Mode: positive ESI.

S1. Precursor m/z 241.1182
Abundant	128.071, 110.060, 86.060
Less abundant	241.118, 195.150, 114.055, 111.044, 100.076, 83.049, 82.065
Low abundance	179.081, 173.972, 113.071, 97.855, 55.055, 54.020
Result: The ion is C11H17N2O4+. Elutes at 143 s.
Assigned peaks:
82.065: C5H8N+
83.049: C5H7O+
86.060: C4H8NO+
100.076: C5H10NO+
110.060: C6H8NO+
111.044: C6H7O2+
113.071: C5H9N2O+
114.055: C5H8NO2+
128.071: C6H10NO2+
179.081: C9H11N2O2+ (loss of C2H6O2)
241.118: C11H17N2O4+ (precursor)

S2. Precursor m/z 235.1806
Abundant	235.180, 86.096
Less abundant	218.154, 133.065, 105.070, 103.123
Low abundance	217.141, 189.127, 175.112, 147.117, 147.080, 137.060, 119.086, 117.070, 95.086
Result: C14H23N2O+; most likely C14H22N2O as [M+H]+. No structure assigned. Elutes at 145 s.
Ranked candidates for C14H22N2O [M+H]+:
13% N-(5-aminopentyl)-3-phenylpropanamide, NCCCCCNC(=O)CCc1ccccc1 (in silico)
4% N-(5-aminopentyl)-2-(4-methylphenyl)acetamide, Cc1ccc(CC(=O)NCCCCCN)cc1
83% other
Assigned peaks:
86.096: C5H12N+
103.123: C5H15N2+
105.070: C8H9+
133.065: C9H9O+
175.112: C12H15O+ (loss of C2H8N2)
218.154: C14H20NO+ (loss of NH3)
235.180: C14H23N2O+ (precursor)

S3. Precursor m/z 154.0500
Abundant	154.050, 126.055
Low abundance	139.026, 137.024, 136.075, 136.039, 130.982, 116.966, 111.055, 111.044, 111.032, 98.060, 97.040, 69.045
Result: C7H8NO3+; most likely C7H7NO3 as [M+H]+. No structure assigned. Elutes at 42 s.
Assigned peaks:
98.060: C5H8NO+ (loss of C2O2)
111.032: C5H5NO2+•
126.055: C6H8NO2+ (loss of CO)
136.039: C7H6NO2+ (loss of H2O)
137.024: C7H5O3+ (loss of NH3)
154.050: C7H8NO3+ (precursor)

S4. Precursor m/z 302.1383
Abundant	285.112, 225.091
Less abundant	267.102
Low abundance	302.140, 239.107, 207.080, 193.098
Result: The ion is C17H20NO4+. Elutes at 142 s.
Assigned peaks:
225.091: C15H13O2+ (loss of C2H7NO2)
267.102: C17H15O3+ (loss of H2O + NH3)
285.112: C17H17O4+ (loss of NH3)
302.140: C17H20NO4+ (precursor)

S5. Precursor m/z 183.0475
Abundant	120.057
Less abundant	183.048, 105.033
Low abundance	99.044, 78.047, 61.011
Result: C9H11O2S+; most likely C9H10O2S as [M+H]+. No structure assigned. Elutes at 133 s.
Ranked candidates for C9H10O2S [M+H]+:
41% 2-methylsulfinyl-1-phenylethanone, CS(=O)CC(=O)c1ccccc1
59% other
Assigned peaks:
61.011: C2H5S+
105.033: C7H5O+ (loss of C2H6OS)
120.057: C8H8O+•
183.048: C9H11O2S+ (precursor)

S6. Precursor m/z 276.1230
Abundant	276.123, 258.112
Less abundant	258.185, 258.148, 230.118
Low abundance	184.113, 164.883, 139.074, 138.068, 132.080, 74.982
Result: C15H18NO4+; most likely C15H17NO4 as [M+H]+. No structure assigned. Elutes at 136 s.
Assigned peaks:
132.080: C9H10N+
184.113: C13H14N+ (loss of C2H4O4)
230.118: C14H16NO2+ (loss of CH2O2)
258.112: C15H16NO3+ (loss of H2O)
276.123: C15H18NO4+ (precursor)

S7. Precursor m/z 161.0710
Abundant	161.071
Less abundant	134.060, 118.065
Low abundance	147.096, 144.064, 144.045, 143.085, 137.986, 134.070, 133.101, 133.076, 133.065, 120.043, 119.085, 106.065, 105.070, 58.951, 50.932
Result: C9H9N2O+; most likely C9H8N2O as [M+H]+. No structure assigned. Elutes at 134 s.
Assigned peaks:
105.070: C8H9+ (loss of CN2O)
106.065: C7H8N+ (loss of C2HNO)
118.065: C8H8N+ (loss of HNCO)
120.043: C7H6NO+ (loss of C2H3N)
133.076: C8H9N2+ (loss of CO)
134.060: C8H8NO+ (loss of HCN)
144.045: C9H6NO+ (loss of NH3)
161.071: C9H9N2O+ (precursor)

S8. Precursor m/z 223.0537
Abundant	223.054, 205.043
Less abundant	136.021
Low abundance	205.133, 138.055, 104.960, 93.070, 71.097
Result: The ion is C10H11N2O2S+. Elutes at 87 s.
Assigned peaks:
136.021: C7H6NS+ (loss of C3H5NO2)
138.055: C7H8NO2+ (loss of C3H3NS)
205.043: C10H9N2OS+ (loss of H2O)
223.054: C10H11N2O2S+ (precursor)

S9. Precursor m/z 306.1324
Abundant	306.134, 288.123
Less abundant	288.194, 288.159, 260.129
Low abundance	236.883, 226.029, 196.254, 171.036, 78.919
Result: Unknown. Elutes at 140 s.

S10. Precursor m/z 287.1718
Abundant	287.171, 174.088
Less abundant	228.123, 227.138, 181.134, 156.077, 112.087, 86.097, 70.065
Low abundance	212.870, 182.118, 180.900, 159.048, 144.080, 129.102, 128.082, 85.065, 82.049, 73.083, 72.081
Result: C12H23N4O4+; most likely C12H22N4O4 as [M+H]+. No structure assigned. Likely class: Carboxylic acids and derivatives. Elutes at 144 s.
Assigned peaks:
70.065: C4H8N+
72.081: C4H10N+
85.065: C5H9O+
86.097: C5H12N+
112.087: C5H10N3+
128.082: C5H10N3O+
129.102: C6H13N2O+
144.080: C10H10N+
156.077: C6H10N3O2+
174.088: C6H12N3O3+
181.134: C10H17N2O+
182.118: C10H16NO2+
227.138: C11H19N2O3+ (loss of CH4N2O)
228.123: C11H18NO4+ (loss of CH5N3)
287.171: C12H23N4O4+ (precursor)

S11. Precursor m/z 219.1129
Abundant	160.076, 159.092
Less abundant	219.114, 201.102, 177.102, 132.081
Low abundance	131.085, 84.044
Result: C12H15N2O2+; most likely C12H14N2O2 as [M+H]+. No structure assigned. Likely class: Indoles and derivatives. Elutes at 130 s.
Ranked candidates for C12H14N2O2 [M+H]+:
11% N-Acetylserotonin, CC(=O)NCCc1c[nH]c2ccc(O)cc12
3% 3a-acetoxyl-1,2,3,3a,8,8a-hexahydropyrrolo-[2,3-b]indol, CC(=O)OC12CCNC1Nc1ccccc12
86% other
Assigned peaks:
84.044: C4H6NO+
132.081: C9H10N+ (loss of C3H5NO2)
159.092: C10H11N2+ (loss of C2H4O2)
160.076: C10H10NO+ (loss of C2H5NO)
177.102: C10H13N2O+ (loss of C2H2O)
201.102: C12H13N2O+ (loss of H2O)
219.114: C12H15N2O2+ (precursor)

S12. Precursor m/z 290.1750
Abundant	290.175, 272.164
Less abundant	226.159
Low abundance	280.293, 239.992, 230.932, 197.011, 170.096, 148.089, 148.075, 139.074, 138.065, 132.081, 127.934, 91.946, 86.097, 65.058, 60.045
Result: The ion is C17H24NO3+. Elutes at 147 s.
Assigned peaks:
60.045: C2H6NO+
86.097: C5H12N+
132.081: C9H10N+
170.096: C12H12N+
226.159: C16H20N+ (loss of CH2O2 + H2O)
272.164: C17H22NO2+ (loss of H2O)
290.175: C17H24NO3+ (precursor)

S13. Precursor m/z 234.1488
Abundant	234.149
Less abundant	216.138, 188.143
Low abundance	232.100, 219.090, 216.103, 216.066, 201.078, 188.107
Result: The ion is C14H20NO2+. Elutes at 147 s.
Assigned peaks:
188.107: C12H14NO+ (loss of C2H6O)
188.143: C13H18N+ (loss of CH2O2)
216.138: C14H18NO+ (loss of H2O)
234.149: C14H20NO2+ (precursor)

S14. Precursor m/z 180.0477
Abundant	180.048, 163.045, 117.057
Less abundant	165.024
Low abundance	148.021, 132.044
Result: C9H10NOS+; most likely C9H9NOS as [M+H]+. No structure assigned. Likely class: Indoles and derivatives. Elutes at 146 s.
Ranked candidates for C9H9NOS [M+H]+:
20% 3-methylsulfinyl-1H-indole, CS(=O)c1c[nH]c2ccccc12
80% other
Assigned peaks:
117.057: C8H7N+•
132.044: C8H6NO+ (loss of CH4S)
148.021: C8H6NS+ (loss of CH4O)
163.045: C9H9NS+•
165.024: C8H7NOS+•
180.048: C9H10NOS+ (precursor)

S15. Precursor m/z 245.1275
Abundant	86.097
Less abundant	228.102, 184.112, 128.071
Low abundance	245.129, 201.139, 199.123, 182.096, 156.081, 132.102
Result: The ion is C14H17N2O2+. Elutes at 139 s.
Assigned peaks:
86.097: C5H12N+
128.071: C6H10NO2+
156.081: C11H10N+ (loss of C3H7NO2)
182.096: C13H12N+ (loss of CH5NO2)
184.112: C13H14N+ (loss of CH3NO2)
201.139: C13H17N2+ (loss of CO2)
228.102: C14H14NO2+ (loss of NH3)
245.129: C14H17N2O2+ (precursor)

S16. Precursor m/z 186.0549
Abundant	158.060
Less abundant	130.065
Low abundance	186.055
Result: The ion is C11H8NO2+. Elutes at 80 s.
Assigned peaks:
130.065: C9H8N+ (loss of C2O2)
158.060: C10H8NO+ (loss of CO)
186.055: C11H8NO2+ (precursor)

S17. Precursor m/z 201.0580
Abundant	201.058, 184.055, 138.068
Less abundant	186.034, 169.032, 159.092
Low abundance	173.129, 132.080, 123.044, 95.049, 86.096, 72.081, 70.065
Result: C9H13O3S+; most likely C9H12O3S as [M+H]+. No structure assigned. Elutes at 144 s.
Ranked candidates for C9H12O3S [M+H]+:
6% 1,4-dimethoxy-2-methylsulfinylbenzene, COc1ccc(OC)c(S(C)=O)c1
6% 1,2-dimethoxy-4-methylsulfinylbenzene, COc1ccc(S(C)=O)cc1OC
88% other
Assigned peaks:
123.044: C7H7O2+ (loss of C2H6OS)
138.068: C8H10O2+•
169.032: C8H9O2S+ (loss of CH4O)
184.055: C9H12O2S+•
186.034: C8H10O3S+•
201.058: C9H13O3S+ (precursor)

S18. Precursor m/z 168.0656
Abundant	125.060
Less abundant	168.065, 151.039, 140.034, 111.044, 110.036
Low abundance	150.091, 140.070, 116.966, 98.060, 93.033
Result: C8H10NO3+; most likely C8H9NO3 as [M+H]+. No structure assigned. Likely class: Phenols. Elutes at 40 s.
Ranked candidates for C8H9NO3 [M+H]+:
51% 4-Hydroxy-3-methoxybenzamide, COc1cc(C(N)=O)ccc1O
14% 3-hydroxy-4-methoxybenzamide, COc1ccc(C(N)=O)cc1O
35% other
Assigned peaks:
93.033: C6H5O+ (loss of C2H5NO2)
98.060: C5H8NO+ (loss of C3H2O2)
110.036: C6H6O2+•
111.044: C6H7O2+ (loss of C2H3NO)
125.060: C7H9O2+ (loss of HNCO)
140.034: C6H6NO3+ (loss of C2H4)
151.039: C8H7O3+ (loss of NH3)
168.065: C8H10NO3+ (precursor)

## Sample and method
Source given for the study: environmental samples
Acquired on: Q Exactive
Study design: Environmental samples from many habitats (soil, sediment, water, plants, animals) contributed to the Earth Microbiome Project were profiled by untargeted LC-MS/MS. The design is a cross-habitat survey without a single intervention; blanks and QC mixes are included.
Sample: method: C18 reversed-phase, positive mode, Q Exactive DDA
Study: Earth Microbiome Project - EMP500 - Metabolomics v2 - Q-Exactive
